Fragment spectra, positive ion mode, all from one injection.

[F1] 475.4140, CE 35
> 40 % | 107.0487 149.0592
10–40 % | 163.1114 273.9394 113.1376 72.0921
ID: Ion C31H55O3+, likely [M+H]+ of C31H54O3; structure open. Class: Fatty Acyls. Confidence 0.94. Retention time: 14.3 min.
Assigned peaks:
163.1114 C11H15O+
149.0592 C9H9O2+
107.0487 C7H7O+
Chance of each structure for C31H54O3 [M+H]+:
octadecyl 3-(3-tert-butyl-4-hydroxyphenyl)propanoate, CCCCCCCCCCCCCCCCCCOC(=O)CCc1ccc(O)c(C(C)(C)C)c1 (0.53)
tetradecyl 3-(3,5-ditert-butyl-4-hydroxyphenyl)propanoate, CCCCCCCCCCCCCCOC(=O)CCc1cc(C(C)(C)C)c(O)c(C(C)(C)C)c1 (0.04)
other (0.43)

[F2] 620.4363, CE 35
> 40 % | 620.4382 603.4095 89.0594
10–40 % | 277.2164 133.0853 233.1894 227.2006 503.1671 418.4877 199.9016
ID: The ion is C32H62NO10+. Confidence 0.97. Retention time: 14.4 min.
Assigned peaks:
620.4382 C32H62NO10+ precursor
603.4095 C32H59O10+
277.2164 C18H29O2+
233.1894 C16H25O+
227.2006 C14H27O2+
89.0594 C4H9O2+

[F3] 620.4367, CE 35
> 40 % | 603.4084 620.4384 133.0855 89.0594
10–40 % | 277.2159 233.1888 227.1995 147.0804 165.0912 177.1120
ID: Ion C32H62NO10+, likely [M+NH4]+ of C32H58O10; structure open. Confidence 0.92. Retention time: 14.6 min.
Assigned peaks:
620.4384 C32H62NO10+ precursor
603.4084 C32H59O10+
277.2159 C18H29O2+
233.1888 C16H25O+
227.1995 C14H27O2+
177.1120 C8H17O4+
165.0912 C10H13O2+
147.0804 C10H11O+
89.0594 C4H9O2+
Chance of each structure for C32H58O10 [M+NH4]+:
Igepal CA, CC(C)(C)CC(C)(C)c1ccc(OCCOCCOCCOCCOCCOCCOCCOCCOCCO)cc1 (0.29)
CCCCCCCCc1ccc(OCCOCCOCCOCCOCCOCCOCCOCCOCCO)cc1 (0.17)
CCCCCCCCc1ccccc1OCCOCCOCCOCCOCCOCCOCCOCCOCCO (0.03)
other (0.51)

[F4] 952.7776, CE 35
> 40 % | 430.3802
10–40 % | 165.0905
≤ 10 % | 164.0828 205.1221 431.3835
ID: No annotation. Retention time: 14.4 min.

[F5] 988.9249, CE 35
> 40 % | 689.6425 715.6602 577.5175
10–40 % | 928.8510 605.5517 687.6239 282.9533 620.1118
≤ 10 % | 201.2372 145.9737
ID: triacylglycerol; TG 60:2; C63H118O6; [M+NH4]+. Retention time: 14.7 min.
Assigned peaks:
715.6602 C47H87O4+
689.6425 C45H85O4+
687.6239 C45H83O4+
577.5175 C37H69O4+

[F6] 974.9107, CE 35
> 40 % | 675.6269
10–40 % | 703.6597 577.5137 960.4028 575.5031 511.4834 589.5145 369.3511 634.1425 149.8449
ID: Lipid: TG 59:2 (C62H116O6, [M+NH4]+). Retention time: 14.5 min.
Assigned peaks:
703.6597 C46H87O4+
675.6269 C44H83O4+
575.5031 C37H67O4+
369.3511 C27H45+

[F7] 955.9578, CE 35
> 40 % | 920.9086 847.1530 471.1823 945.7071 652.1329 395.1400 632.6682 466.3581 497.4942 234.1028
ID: No annotation. Retention time: 14.6 min.

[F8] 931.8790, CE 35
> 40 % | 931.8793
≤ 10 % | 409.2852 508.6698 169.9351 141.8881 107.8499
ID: Not annotated. Retention time: 14.6 min.

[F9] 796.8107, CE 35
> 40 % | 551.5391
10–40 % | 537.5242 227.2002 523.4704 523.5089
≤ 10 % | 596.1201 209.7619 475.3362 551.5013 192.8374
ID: Not annotated. Retention time: 14.3 min.

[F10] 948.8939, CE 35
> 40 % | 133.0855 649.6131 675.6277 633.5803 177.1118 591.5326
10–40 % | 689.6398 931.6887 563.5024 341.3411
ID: Ion formula probably C60H118NO6+. Retention time: 14.4 min.
Assigned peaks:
689.6398 C45H85O4+
675.6277 C44H83O4+
649.6131 C42H81O4+
633.5803 C41H77O4+
591.5326 C38H71O4+
563.5024 C36H67O4+
341.3411 C22H45O2+

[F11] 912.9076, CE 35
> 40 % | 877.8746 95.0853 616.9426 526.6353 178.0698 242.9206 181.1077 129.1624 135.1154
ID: No annotation. Retention time: 14.5 min.

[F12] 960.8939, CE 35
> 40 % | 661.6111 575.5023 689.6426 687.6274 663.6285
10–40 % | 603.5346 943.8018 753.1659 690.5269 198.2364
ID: Lipid: TG 58:2 (C61H114O6, [M+NH4]+). Retention time: 14.4 min.
Assigned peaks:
689.6426 C45H85O4+
687.6274 C45H83O4+
663.6285 C43H83O4+
661.6111 C43H81O4+
603.5346 C39H71O4+
575.5023 C37H67O4+

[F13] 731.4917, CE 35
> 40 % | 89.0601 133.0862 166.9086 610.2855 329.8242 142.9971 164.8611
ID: Unknown. Retention time: 14.4 min.

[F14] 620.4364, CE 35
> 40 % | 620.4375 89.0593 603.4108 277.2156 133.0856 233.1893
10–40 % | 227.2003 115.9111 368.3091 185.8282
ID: Ion C32H62NO10+, likely [M+NH4]+ of C32H58O10; structure open. Confidence 0.92. Retention time: 14.3 min.
Assigned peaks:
620.4375 C32H62NO10+ precursor
603.4108 C32H59O10+
277.2156 C18H29O2+
233.1893 C16H25O+
227.2003 C14H27O2+
89.0593 C4H9O2+
Chance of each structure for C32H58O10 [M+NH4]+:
Igepal CA, CC(C)(C)CC(C)(C)c1ccc(OCCOCCOCCOCCOCCOCCOCCOCCOCCO)cc1 (0.28)
CCCCCCCCc1ccc(OCCOCCOCCOCCOCCOCCOCCOCCOCCO)cc1 (0.17)
CCCCCCCCc1ccccc1OCCOCCOCCOCCOCCOCCOCCOCCOCCO (0.03)
other (0.52)

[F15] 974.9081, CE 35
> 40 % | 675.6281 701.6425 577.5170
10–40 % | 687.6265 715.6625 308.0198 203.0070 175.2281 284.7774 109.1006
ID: Level 3: TG 59:2 | C62H116O6 | [M+NH4]+. Retention time: 14.4 min.
Assigned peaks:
701.6425 C46H85O4+
687.6265 C45H83O4+
675.6281 C44H83O4+
577.5170 C37H69O4+
109.1006 C8H13+

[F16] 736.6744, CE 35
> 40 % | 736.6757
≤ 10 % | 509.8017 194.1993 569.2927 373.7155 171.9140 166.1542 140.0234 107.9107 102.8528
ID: Not annotated. Retention time: 14.5 min.

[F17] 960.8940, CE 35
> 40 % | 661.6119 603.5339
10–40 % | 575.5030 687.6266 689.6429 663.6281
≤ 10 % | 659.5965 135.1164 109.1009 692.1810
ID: triacylglycerol; TG 58:2; C61H114O6; [M+NH4]+. Retention time: 14.3 min.
Assigned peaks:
689.6429 C45H85O4+
687.6266 C45H83O4+
663.6281 C43H83O4+
661.6119 C43H81O4+
659.5965 C43H79O4+
603.5339 C39H71O4+
575.5030 C37H67O4+
135.1164 C10H15+
109.1009 C8H13+

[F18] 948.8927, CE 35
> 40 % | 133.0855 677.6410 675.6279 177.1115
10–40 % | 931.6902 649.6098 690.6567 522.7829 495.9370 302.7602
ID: Ion formula probably C60H118NO6+. Retention time: 14.6 min.
Assigned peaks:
677.6410 C44H85O4+
675.6279 C44H83O4+
649.6098 C42H81O4+

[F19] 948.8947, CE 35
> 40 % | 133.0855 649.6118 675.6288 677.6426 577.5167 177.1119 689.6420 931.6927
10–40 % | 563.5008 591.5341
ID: Ion formula probably C60H118NO6+. Retention time: 14.5 min.
Assigned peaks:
689.6420 C45H85O4+
677.6426 C44H85O4+
675.6288 C44H83O4+
649.6118 C42H81O4+
591.5341 C38H71O4+
577.5167 C37H69O4+
563.5008 C36H67O4+

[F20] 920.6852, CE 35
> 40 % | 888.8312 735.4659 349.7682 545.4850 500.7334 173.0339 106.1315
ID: Unassigned. Retention time: 14.3 min.

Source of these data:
Organism or sample type: Homo sapiens
Instrument: Obitrap ID-X Tribrid
Method: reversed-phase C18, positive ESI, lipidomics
Time: 219 days post-mortem
Decomposition stage: Skeletonised
Clinical group: deceased body donor
Material: tibial bone
Project: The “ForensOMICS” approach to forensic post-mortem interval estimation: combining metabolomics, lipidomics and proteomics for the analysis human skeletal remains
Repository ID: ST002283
